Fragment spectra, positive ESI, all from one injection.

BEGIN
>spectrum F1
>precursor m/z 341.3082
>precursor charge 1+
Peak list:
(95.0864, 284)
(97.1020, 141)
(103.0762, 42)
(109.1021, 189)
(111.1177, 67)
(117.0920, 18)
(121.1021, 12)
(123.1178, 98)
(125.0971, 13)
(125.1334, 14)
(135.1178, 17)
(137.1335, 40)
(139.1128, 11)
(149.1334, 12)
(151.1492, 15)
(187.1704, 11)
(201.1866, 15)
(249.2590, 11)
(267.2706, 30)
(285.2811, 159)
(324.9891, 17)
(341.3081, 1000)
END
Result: Peaks explained: 285.2811 C18H37O2+, 109.1021 C8H13+, 95.0864 C7H11+. Ion formula C21H41O3+; adduct and structure open. Confidence 1.00. Retention 2479 s.

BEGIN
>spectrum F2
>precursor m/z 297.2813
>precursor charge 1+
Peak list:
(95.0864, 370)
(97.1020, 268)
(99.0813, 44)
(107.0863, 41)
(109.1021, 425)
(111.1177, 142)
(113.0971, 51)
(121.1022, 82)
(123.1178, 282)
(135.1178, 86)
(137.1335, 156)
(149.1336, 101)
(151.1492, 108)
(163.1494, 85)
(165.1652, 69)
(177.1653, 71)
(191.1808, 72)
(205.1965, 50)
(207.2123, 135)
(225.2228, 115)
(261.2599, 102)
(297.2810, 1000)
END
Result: Peaks explained: 123.1178 C9H15+, 109.1021 C8H13+, 95.0864 C7H11+. C19H37O2+; most likely C19H36O2 as [M+H]+. No structure assigned. Confidence 0.82. Retention 1538 s.

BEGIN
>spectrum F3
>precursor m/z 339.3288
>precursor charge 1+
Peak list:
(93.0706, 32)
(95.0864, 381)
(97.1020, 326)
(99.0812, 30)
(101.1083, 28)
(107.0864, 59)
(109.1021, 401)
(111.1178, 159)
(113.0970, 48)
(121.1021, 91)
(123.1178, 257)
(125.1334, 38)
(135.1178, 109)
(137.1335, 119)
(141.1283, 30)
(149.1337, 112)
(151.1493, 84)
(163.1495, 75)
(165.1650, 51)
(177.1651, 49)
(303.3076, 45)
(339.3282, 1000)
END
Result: Ion formula C22H43O2+; adduct and structure open. Confidence 0.98. Retention 2370 s.

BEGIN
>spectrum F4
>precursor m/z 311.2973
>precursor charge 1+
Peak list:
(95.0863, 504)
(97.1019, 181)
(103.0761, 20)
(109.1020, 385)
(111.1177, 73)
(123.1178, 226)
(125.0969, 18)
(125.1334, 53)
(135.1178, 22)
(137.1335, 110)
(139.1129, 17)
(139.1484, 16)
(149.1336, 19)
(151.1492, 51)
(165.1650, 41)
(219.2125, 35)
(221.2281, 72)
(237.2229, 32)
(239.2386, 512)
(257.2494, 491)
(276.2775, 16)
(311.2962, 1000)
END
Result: Assigned ions: 257.2494 C16H33O2+, 239.2386 C16H31O+, 109.1020 C8H13+, 95.0863 C7H11+. Ion formula C20H39O2+; adduct and structure open. Confidence 0.98. Retention 2691 s.

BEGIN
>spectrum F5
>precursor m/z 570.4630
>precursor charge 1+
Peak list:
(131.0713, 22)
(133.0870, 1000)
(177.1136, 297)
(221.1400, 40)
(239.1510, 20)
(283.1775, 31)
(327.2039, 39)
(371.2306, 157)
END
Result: Fragment formulas: 177.1136 C8H17O4+, 133.0870 C6H13O3+. C29H64NO9+; most likely C29H60O9 as [M+NH4]+. No structure assigned. Confidence 0.92. Retention 1500 s.
Possible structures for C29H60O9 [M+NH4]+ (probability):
CCCCCCCCCCCC(C)OCCOCCOCCOCCOCCOCCOCCOCCO (0.27)
CCCCCCCCCCCCCOCCOCCOCCOCCOCCOCCOCCOCCO (0.18)
other (0.55)

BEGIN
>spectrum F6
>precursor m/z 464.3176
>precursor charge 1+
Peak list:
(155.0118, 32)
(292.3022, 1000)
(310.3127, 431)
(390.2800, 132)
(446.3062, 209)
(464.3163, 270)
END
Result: Peaks explained: 446.3062 C23H45NO5P+, 390.2800 C20H41NO4P+, 310.3127 C20H40NO+, 292.3022 C20H38N+. Lipid LPE O-18:2 (C23H46NO6P, [M+H]+); chains and positions are not fixed. Confidence 0.94. Retention 1665 s.

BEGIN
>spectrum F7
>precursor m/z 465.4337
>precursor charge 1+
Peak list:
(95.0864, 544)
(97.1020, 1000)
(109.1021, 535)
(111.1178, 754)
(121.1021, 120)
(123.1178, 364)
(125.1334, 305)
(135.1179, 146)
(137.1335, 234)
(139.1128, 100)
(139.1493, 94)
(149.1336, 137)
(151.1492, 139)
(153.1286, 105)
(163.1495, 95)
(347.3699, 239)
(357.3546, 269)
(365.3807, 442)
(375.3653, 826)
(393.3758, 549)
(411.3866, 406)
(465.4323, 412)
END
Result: Fragments: 375.3653 C26H47O+, 111.1178 C8H15+, 97.1020 C7H13+. Ion formula probably C30H57O3+. Confidence 0.58. Retention 3396 s.

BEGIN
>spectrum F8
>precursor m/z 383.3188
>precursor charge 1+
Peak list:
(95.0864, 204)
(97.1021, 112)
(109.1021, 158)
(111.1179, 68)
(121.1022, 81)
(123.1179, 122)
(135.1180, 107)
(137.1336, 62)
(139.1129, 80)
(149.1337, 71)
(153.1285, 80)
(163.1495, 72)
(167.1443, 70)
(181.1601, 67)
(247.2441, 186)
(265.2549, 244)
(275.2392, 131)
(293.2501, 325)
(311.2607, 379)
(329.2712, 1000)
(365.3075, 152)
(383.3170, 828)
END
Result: Ion formula C23H43O4+; adduct and structure open. Confidence 0.98. Retention 2888 s.

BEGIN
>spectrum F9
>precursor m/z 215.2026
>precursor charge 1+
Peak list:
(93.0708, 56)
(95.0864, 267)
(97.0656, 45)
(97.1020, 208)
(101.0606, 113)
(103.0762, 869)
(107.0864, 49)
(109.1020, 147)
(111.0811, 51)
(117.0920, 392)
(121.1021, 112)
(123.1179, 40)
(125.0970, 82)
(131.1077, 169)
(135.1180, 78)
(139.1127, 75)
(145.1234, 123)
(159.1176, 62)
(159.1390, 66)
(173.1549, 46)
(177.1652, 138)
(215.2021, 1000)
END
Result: Fragments: 117.0920 C6H13O2+, 103.0762 C5H11O2+, 95.0864 C7H11+. C13H27O2+; most likely C13H26O2 as [M+H]+. No structure assigned. Confidence 0.99. Retention 1727 s.
Possible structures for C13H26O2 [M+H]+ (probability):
Methyl laurate, CCCCCCCCCCCC(=O)OC (0.07)
Tridecanoic acid, CCCCCCCCCCCCC(=O)O (0.07)
other (0.86)

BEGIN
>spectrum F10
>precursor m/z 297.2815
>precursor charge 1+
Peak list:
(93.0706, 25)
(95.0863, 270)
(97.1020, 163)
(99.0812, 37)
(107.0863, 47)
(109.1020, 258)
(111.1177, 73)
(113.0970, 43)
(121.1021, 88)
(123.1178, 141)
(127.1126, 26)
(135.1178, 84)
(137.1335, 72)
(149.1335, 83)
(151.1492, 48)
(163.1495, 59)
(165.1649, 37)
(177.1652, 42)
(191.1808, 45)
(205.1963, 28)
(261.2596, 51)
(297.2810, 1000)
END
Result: Fragment formulas: 135.1178 C10H15+, 123.1178 C9H15+, 121.1021 C9H13+, 109.1020 C8H13+, 97.1020 C7H13+, 95.0863 C7H11+. C19H37O2+; most likely C19H36O2 as [M+H]+. No structure assigned. Confidence 0.84. Retention 1601 s.

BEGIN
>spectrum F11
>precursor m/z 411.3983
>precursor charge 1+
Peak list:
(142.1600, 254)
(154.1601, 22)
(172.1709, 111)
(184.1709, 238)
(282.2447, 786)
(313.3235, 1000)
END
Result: Fragment formulas: 313.3235 C19H41N2O+, 282.2447 C17H32NO2+, 184.1709 C11H22NO+, 142.1600 C9H20N+. C25H51N2O2+; most likely C25H50N2O2 as [M+H]+. No structure assigned. Confidence 0.72. Retention 2152 s.

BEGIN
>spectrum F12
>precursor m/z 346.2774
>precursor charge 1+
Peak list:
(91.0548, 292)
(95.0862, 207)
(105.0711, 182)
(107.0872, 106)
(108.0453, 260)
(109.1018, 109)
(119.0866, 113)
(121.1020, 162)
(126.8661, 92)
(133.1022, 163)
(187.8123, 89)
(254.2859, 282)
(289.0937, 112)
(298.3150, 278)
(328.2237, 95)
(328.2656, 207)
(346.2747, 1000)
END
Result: Main product ions: 108.0453 C6H6NO+, 91.0548 C7H7+. Ion formula C22H36NO2+; adduct and structure open. Confidence 1.00. Retention 1499 s.

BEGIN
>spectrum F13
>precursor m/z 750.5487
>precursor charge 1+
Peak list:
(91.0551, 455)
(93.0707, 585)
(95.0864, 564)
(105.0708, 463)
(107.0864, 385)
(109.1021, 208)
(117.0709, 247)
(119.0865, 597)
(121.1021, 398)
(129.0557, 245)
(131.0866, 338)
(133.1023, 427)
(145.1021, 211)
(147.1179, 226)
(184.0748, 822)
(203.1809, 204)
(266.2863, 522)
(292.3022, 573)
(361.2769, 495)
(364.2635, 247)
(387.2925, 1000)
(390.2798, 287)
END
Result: Fragments: 387.2925 C25H39O3+, 292.3022 C20H38N+, 184.0748 C5H15NO4P+, 119.0865 C9H11+, 95.0864 C7H11+, 93.0707 C7H9+. Ion formula C43H77NO7P+; adduct and structure open. Confidence 1.00. Retention 3489 s.

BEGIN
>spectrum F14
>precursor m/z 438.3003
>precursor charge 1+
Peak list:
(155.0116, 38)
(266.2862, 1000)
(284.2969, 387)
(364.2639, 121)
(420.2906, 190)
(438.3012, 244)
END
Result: Peaks explained: 420.2906 C21H43NO5P+, 284.2969 C18H38NO+, 266.2862 C18H36N+. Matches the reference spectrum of LPE O-16:1: C21H44NO6P, ion [M+H]+. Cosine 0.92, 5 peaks. Retention 1572 s.

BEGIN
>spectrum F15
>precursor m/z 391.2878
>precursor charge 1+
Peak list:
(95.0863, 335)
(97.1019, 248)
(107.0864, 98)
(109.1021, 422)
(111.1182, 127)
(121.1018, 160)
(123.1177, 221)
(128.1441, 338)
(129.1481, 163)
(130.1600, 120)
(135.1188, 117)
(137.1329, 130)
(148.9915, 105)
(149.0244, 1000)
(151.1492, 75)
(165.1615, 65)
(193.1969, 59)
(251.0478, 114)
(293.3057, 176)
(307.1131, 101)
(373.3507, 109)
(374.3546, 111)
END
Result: Assigned ions: 149.0244 C8H5O3+, 123.1177 C9H15+, 121.1018 C9H13+, 109.1021 C8H13+, 97.1019 C7H13+, 95.0863 C7H11+. Ion formula C24H39O4+; adduct and structure open. Confidence 0.92. Retention 3280 s.

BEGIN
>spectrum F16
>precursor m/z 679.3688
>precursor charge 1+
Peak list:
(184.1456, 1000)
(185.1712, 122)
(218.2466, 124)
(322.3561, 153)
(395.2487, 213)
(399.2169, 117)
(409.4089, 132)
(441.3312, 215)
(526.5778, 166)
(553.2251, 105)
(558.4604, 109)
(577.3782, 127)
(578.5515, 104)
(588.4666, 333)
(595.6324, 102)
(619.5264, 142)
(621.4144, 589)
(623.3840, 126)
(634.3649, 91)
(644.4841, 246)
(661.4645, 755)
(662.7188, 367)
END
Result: No annotation. Retention 3352 s.

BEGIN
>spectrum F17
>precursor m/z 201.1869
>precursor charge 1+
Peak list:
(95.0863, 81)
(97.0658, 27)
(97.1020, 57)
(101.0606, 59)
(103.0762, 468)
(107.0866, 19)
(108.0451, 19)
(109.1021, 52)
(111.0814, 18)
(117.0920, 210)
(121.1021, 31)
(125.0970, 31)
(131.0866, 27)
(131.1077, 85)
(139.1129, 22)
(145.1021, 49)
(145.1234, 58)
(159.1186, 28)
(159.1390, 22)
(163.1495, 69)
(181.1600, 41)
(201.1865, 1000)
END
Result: Assigned ions: 131.1077 C7H15O2+, 117.0920 C6H13O2+, 103.0762 C5H11O2+. C12H25O2+; most likely C12H24O2 as [M+H]+. No structure assigned. Confidence 0.98. Retention 1497 s.
Possible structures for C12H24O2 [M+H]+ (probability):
Methyl undecanoate, CCCCCCCCCCC(=O)OC (0.13)
Dodecanoic acid, CCCCCCCCCCCC(=O)O (0.09)
other (0.78)

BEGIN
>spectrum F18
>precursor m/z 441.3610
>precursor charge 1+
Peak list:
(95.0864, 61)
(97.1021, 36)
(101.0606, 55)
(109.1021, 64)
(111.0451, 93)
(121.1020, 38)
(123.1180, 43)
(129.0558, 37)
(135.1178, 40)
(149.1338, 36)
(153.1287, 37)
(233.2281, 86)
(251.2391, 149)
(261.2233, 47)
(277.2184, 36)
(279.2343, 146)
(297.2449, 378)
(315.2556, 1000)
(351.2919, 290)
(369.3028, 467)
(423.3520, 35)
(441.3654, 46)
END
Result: Fragment formulas: 369.3028 C22H41O4+, 351.2919 C22H39O3+, 315.2556 C18H35O4+, 297.2449 C18H33O3+, 279.2343 C18H31O2+, 251.2391 C17H31O+. C26H49O5+ fits the precursor and fragments; [M+H]+ of C26H48O5. Structure not assigned. Retention 1631 s.

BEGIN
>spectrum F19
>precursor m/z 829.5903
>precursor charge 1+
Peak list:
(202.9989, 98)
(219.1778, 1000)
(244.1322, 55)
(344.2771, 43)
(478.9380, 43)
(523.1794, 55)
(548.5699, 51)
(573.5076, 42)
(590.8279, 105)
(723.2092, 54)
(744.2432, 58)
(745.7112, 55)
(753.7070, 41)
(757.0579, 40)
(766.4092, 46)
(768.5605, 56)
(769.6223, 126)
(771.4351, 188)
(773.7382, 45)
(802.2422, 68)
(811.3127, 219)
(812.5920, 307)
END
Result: Unassigned. Retention 2157 s.

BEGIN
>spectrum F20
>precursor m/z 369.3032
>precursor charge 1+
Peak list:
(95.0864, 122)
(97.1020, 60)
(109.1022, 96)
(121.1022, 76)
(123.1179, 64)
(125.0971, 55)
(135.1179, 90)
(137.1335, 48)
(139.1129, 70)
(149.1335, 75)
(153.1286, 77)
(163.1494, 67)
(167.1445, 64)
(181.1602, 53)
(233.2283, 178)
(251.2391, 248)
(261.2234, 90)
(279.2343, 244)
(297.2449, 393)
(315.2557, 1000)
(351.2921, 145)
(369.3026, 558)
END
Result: Peaks explained: 351.2921 C22H39O3+, 315.2557 C18H35O4+, 297.2449 C18H33O3+, 279.2343 C18H31O2+, 251.2391 C17H31O+, 233.2283 C17H29+. Ion formula C22H41O4+; adduct and structure open. Confidence 0.92. Retention 2567 s.
Possible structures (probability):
1,6-dioxacyclotetracosane-7,24-dione, O=C1CCCCCCCCCCCCCCCCC(=O)OCCCCO1 as [M+H]+ (0.14)
O=C(O)CCCCCCCCCCCCCCCCC(=O)OCCCCO as [M+H-H2O]+ (in silico) (0.04)
other (0.82)

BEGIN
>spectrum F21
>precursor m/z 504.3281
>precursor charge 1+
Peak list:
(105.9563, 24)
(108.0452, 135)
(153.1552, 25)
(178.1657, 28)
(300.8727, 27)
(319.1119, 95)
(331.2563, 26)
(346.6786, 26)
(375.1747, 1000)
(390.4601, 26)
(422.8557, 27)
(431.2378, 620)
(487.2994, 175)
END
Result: Fragment formulas: 487.2994 C29H44O4P+, 431.2378 C25H36O4P+, 375.1747 C21H28O4P+. Ion formula probably C29H47NO4P+. Confidence 0.59. Retention 1717 s.

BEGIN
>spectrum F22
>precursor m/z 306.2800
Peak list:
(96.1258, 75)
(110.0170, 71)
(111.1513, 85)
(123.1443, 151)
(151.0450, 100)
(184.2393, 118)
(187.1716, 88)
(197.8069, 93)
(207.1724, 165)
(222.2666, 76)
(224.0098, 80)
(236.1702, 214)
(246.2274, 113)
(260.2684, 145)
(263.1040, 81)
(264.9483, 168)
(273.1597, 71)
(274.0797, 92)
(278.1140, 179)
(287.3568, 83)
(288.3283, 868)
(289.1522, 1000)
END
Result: Unknown. Retention 2164 s.

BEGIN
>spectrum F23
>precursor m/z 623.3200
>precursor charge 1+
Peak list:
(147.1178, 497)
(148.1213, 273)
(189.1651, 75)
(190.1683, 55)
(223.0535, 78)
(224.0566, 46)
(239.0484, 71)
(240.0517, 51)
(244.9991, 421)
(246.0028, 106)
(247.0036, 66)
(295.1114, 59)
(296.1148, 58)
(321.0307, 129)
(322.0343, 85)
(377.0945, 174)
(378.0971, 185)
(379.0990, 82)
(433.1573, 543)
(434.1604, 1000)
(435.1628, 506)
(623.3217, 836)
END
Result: Not annotated. Retention 3151 s.

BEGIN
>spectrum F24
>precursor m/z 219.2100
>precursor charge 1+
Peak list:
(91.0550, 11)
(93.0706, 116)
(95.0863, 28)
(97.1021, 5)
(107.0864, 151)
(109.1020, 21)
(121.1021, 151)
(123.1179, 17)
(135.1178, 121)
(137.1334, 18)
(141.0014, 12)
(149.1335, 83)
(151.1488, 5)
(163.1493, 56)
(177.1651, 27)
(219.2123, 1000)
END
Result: Peaks explained: 135.1178 C10H15+, 121.1021 C9H13+, 107.0864 C8H11+. Ion formula C16H27+; adduct and structure open. Confidence 0.92. Retention 1570 s.

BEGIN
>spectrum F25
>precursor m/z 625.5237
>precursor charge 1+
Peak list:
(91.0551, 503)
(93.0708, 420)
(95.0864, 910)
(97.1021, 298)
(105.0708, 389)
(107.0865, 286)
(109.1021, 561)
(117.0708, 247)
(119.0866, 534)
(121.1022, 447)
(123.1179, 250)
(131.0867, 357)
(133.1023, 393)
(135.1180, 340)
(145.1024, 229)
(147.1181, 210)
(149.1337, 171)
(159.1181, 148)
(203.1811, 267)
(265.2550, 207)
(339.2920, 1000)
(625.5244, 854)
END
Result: Main product ions: 339.2920 C21H39O3+, 109.1021 C8H13+, 95.0864 C7H11+. C41H69O4+; most likely C41H70O5 as [M+H-H2O]+. No structure assigned. Class: Glycerolipids. Confidence 0.98. Retention 3443 s.

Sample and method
Species: Mus musculus
Acquired on: LTQ Orbitrap Velos
Preparation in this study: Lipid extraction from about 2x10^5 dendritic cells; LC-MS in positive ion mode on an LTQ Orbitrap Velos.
Time: 8 h
Treatment: West Nile virus wild type (WNV-NY)
Method: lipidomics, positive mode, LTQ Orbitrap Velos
Material: dendritic cells
Study: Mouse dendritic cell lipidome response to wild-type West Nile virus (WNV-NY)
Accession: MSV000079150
